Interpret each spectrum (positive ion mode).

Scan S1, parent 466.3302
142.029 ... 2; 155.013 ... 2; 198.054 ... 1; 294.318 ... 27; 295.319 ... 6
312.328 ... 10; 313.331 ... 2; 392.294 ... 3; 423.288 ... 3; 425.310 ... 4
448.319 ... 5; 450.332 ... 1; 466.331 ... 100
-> C23H49NO6P+; most likely C23H48NO6P as [M+H]+. No structure assigned. Likely class: Glycerophospholipids. tR 8.6 min.
Peak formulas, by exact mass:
466.331 = precursor
448.319 = C23H47NO5P+ (H2O lost)
425.310 = C21H46O6P+ (C2H3N lost)
423.288 = C21H44O6P+ (C2H5N lost)
392.294 = C20H43NO4P+ (C3H6O2 lost)
312.328 = C20H42NO+
294.318 = C20H40N+
198.054 = C5H13NO5P+
Chance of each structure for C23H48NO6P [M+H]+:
0.09 CCCCCCCCC=CCCCCCCCCNCCOP(=O)(O)OCC(O)CO (in silico)
0.91 not listed

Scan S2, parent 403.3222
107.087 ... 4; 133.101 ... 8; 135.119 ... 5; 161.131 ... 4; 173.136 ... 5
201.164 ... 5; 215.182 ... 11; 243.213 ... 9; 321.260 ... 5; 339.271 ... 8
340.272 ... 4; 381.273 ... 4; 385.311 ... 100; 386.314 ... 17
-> The ion is C26H43O3+. tR 8.6 min.
Peak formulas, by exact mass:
385.311 = C26H41O2+ (H2O lost)
339.271 = C24H35O+ (C2H8O2 lost)
321.260 = C24H33+ (C2H10O3 lost)
243.213 = C18H27+
215.182 = C16H23+
201.164 = C15H21+
135.119 = C10H15+
133.101 = C10H13+
107.087 = C8H11+

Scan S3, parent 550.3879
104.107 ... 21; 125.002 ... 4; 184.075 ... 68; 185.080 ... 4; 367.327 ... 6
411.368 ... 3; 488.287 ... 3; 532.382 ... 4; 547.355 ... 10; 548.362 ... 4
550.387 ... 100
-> [M+H]+ of LPC 20:1, C28H56NO7P (rule-based lipid annotation). Double-bond position and branching are not determined. tR 8.7 min.
Peak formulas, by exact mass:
550.387 = precursor
532.382 = C28H55NO6P+ (H2O lost)
125.002 = C2H6O4P+
104.107 = C5H14NO+

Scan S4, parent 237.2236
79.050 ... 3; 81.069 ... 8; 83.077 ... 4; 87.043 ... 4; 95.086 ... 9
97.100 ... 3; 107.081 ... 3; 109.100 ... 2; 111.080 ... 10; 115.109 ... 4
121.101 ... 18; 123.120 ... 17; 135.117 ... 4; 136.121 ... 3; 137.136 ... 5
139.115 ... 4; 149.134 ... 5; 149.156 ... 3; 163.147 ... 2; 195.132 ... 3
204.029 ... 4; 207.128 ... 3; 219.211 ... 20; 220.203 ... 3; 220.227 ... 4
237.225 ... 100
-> The ion is C16H29O+. tR 8.8 min.
Peak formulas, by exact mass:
237.225 = precursor
219.211 = C16H27+ (H2O lost)
149.134 = C11H17+ (C5H12O lost)
135.117 = C10H15+
121.101 = C9H13+
111.080 = C7H11O+
109.100 = C8H13+
97.100 = C7H13+
95.086 = C7H11+
81.069 = C6H9+
Chance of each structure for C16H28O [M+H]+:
0.18 Ambroxide, CC1(C)CCCC2(C)C1CCC1(C)OCCC12
0.82 not listed

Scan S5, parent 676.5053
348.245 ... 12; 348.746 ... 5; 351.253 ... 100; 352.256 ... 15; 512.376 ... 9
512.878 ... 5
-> Unassigned. tR 8.9 min.

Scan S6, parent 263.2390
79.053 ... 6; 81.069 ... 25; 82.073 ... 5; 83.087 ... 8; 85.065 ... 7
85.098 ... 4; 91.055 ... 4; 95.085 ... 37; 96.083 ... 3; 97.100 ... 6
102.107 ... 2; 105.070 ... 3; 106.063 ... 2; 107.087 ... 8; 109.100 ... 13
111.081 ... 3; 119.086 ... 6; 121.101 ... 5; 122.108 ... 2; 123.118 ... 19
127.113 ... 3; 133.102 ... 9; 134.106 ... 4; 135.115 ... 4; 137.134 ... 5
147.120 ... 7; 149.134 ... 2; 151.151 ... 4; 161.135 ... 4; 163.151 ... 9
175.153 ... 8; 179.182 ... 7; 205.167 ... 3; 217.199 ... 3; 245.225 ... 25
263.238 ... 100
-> The ion is C18H31O+. May be an in-source fragment. tR 9.0 min.
Peak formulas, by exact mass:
263.238 = precursor
245.225 = C18H29+ (H2O lost)
217.199 = C16H25+ (C2H6O lost)
179.182 = C13H23+ (C5H8O lost)
163.151 = C12H19+
161.135 = C12H17+
149.134 = C11H17+
147.120 = C11H15+
137.134 = C10H17+
133.102 = C10H13+
127.113 = C8H15O+
123.118 = C9H15+
121.101 = C9H13+
119.086 = C9H11+
111.081 = C7H11O+
109.100 = C8H13+
107.087 = C8H11+
105.070 = C8H9+
97.100 = C7H13+
95.085 = C7H11+
91.055 = C7H7+
85.065 = C5H9O+
83.087 = C6H11+
81.069 = C6H9+

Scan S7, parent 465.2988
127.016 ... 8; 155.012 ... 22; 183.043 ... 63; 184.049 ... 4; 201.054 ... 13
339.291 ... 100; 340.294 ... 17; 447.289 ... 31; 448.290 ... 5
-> C23H46O7P+; most likely C23H45O7P as [M+H]+. No structure assigned. Likely class: Glycerophospholipids. tR 9.1 min.
Peak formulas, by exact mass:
447.289 = C23H44O6P+ (H2O lost)
339.291 = C21H39O3+
155.012 = C3H8O5P+
127.016 = C2H8O4P+
Chance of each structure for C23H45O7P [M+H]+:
0.50 CCCCCCCCC=CCCCCCCCC(=O)OCC(O)COP(=O)(O)OCC
0.18 CCCCCCCCC=CCCCCCCCC(=O)OCC(O)COP(=O)(OC)OC
0.32 not listed

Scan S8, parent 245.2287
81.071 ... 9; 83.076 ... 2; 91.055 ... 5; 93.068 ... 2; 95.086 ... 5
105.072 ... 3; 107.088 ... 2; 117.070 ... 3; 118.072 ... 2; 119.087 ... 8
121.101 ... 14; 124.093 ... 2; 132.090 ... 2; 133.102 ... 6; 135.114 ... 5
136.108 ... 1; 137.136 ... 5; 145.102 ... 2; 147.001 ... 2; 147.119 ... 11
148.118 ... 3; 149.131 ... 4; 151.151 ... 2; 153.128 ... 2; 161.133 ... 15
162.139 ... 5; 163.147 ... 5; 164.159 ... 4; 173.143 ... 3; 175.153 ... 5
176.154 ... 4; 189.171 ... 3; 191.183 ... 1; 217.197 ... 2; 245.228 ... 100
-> The ion is C18H29+. May be an in-source fragment. tR 9.2 min.
Peak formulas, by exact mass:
245.228 = precursor
217.197 = C16H25+ (C2H4 lost)
161.133 = C12H17+ (C6H12 lost)
151.151 = C11H19+ (C7H10 lost)
147.119 = C11H15+ (C7H14 lost)
145.102 = C11H13+
133.102 = C10H13+
121.101 = C9H13+
119.087 = C9H11+
117.070 = C9H9+
107.088 = C8H11+
105.072 = C8H9+
95.086 = C7H11+
91.055 = C7H7+
81.071 = C6H9+

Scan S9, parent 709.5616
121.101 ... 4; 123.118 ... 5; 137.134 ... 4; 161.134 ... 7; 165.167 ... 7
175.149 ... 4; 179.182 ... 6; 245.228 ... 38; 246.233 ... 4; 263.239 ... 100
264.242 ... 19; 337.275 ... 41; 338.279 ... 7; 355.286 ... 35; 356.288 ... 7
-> The ion is C42H77O8+. tR 9.2 min.
Peak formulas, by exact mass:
355.286 = C21H39O4+
337.275 = C21H37O3+
263.239 = C18H31O+
245.228 = C18H29+
179.182 = C13H23+
175.149 = C13H19+
161.134 = C12H17+
137.134 = C10H17+
123.118 = C9H15+
121.101 = C9H13+

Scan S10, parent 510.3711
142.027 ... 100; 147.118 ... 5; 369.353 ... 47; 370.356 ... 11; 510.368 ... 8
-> C29H52NO4P, [M+H]+: CC(C)CCCC(C)C1CCC2C3CC=C4CC(OP(=O)(O)OCCN)CCC4(C)C3CCC12C or an isomer (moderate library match). tR 9.3 min.
Peak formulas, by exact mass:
510.368 = precursor
369.353 = C27H45+
147.118 = C11H15+
142.027 = C2H9NO4P+

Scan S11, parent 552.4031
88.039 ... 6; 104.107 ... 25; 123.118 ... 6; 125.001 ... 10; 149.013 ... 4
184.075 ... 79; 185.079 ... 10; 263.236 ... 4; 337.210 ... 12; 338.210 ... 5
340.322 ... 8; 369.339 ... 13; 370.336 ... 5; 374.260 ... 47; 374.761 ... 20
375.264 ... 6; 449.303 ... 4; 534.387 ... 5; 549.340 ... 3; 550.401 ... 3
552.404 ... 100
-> [M+H]+ of LPC 20:0, C28H58NO7P (rule-based lipid annotation). Branching and the place of the chain on the backbone are not determined. tR 9.4 min.
Peak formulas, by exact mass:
449.303 = C23H46O6P+
370.336 = C22H44NO3+
369.339 = C23H45O3+
340.322 = C21H42NO2+
263.236 = C18H31O+
125.001 = C2H6O4P+
123.118 = C9H15+
104.107 = C5H14NO+
88.039 = C3H6NO2+

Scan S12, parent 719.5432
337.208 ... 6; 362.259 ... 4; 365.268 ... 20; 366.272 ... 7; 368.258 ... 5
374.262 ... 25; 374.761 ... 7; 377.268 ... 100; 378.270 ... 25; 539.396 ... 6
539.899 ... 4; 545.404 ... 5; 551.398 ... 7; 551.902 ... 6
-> No annotation. tR 9.4 min.

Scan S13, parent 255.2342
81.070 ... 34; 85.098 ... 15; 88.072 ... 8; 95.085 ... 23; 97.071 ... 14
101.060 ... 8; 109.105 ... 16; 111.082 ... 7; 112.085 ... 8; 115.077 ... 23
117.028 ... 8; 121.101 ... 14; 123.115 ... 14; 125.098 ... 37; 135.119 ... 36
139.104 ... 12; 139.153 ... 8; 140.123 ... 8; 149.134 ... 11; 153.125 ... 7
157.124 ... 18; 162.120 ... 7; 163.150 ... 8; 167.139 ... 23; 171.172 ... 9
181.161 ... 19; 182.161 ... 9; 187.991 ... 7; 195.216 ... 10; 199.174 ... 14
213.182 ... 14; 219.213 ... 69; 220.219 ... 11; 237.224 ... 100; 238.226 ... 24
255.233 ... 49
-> The ion is C16H31O2+. tR 9.6 min.
Peak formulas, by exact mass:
255.233 = precursor
237.224 = C16H29O+ (H2O lost)
219.213 = C16H27+ (2 H2O lost)
181.161 = C12H21O+ (C4H10O lost)
157.124 = C9H17O2+ (C7H14 lost)
135.119 = C10H15+
125.098 = C8H13O+
121.101 = C9H13+
115.077 = C6H11O2+
111.082 = C7H11O+
101.060 = C5H9O2+
95.085 = C7H11+
81.070 = C6H9+

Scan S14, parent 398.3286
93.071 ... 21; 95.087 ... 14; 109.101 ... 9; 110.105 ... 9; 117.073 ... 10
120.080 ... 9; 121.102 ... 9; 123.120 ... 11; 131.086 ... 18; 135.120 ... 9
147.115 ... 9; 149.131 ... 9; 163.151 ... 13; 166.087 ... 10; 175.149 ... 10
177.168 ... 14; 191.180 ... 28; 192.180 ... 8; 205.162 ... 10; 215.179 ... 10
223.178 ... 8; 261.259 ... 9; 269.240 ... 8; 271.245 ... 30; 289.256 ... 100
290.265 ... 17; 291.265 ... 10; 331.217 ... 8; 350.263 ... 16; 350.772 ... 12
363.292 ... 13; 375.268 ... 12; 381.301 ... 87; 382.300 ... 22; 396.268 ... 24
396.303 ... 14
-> Best ion formula, uncertain: C23H44NO4+. tR 9.6 min.
Peak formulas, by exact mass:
382.300 = C22H40NO4+ (CH4 lost)
381.301 = C23H41O4+ (NH3 lost)
363.292 = C23H39O3+ (H2O + NH3 lost)
289.256 = C20H33O+
271.245 = C20H31+
261.259 = C19H33+
215.179 = C16H23+
205.162 = C14H21O+
191.180 = C14H23+
175.149 = C13H19+
166.087 = C9H12NO2+
163.151 = C12H19+
131.086 = C10H11+
121.102 = C9H13+
109.101 = C8H13+
95.087 = C7H11+
93.071 = C7H9+

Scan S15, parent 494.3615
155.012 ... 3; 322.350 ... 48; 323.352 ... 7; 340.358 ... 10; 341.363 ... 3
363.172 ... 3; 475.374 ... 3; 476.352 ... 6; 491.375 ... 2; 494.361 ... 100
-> [M+H]+ of C25H52NO6P. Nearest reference: LPE O-20:1; the fit is partial. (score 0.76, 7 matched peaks). tR 9.6 min.
Peak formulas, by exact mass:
494.361 = precursor
476.352 = C25H51NO5P+ (H2O lost)
340.358 = C22H46NO+
322.350 = C22H44N+
155.012 = C3H8O5P+

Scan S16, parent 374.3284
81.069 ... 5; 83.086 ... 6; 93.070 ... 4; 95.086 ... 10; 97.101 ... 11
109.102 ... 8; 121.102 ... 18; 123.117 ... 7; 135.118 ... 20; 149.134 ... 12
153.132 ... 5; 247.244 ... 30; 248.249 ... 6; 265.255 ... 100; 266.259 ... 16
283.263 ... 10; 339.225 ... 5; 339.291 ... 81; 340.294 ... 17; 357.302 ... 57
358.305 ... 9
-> [M+NH4]+ of MG 18:1, C21H40O4. tR 9.7 min.
Peak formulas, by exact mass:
357.302 = C21H41O4+ (NH3 lost)
339.291 = C21H39O3+ (H2O + NH3 lost)
283.263 = C18H35O2+ (C3H9NO2 lost)
265.255 = C18H33O+
247.244 = C18H31+
149.134 = C11H17+
135.118 = C10H15+
123.117 = C9H15+
121.102 = C9H13+
109.102 = C8H13+
97.101 = C7H13+
95.086 = C7H11+
93.070 = C7H9+
83.086 = C6H11+
81.069 = C6H9+

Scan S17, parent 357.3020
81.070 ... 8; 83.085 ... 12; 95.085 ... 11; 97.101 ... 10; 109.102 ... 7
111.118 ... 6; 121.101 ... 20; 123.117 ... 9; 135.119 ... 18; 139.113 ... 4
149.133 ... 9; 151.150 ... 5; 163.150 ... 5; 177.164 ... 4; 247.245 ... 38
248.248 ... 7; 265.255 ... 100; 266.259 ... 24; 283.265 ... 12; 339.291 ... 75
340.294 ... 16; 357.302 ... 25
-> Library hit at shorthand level: MG 18:1 | C21H40O4 | [M+H]+. The chain is known only by its carbons and double bonds. (monoacylglycerol) Co-elutes with S16, which gives this ion as a fragment: possibly formed in the source. tR 9.7 min.
Peak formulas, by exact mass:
357.302 = precursor
339.291 = C21H39O3+ (H2O lost)
283.265 = C18H35O2+ (C3H6O2 lost)
265.255 = C18H33O+ (C3H8O3 lost)
247.245 = C18H31+
177.164 = C13H21+
163.150 = C12H19+
151.150 = C11H19+
149.133 = C11H17+
139.113 = C9H15O+
135.119 = C10H15+
123.117 = C9H15+
121.101 = C9H13+
111.118 = C8H15+
109.102 = C8H13+
97.101 = C7H13+
95.085 = C7H11+
83.085 = C6H11+
81.070 = C6H9+

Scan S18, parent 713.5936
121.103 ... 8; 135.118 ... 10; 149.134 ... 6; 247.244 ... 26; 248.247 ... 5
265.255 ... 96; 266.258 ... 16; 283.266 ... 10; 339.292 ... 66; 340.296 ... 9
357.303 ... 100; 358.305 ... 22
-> The ion is C42H81O8+. Likely class: Glycerolipids. tR 9.9 min.
Peak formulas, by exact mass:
357.303 = C21H41O4+
339.292 = C21H39O3+
283.266 = C18H35O2+
265.255 = C18H33O+
247.244 = C18H31+
149.134 = C11H17+
135.118 = C10H15+
121.103 = C9H13+

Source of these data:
Source: Mus musculus
MS platform: maXis
Preparation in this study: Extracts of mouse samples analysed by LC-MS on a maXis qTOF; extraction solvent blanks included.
Genotype: Cd8a knockout
Model: MUP-uPA
Dataset: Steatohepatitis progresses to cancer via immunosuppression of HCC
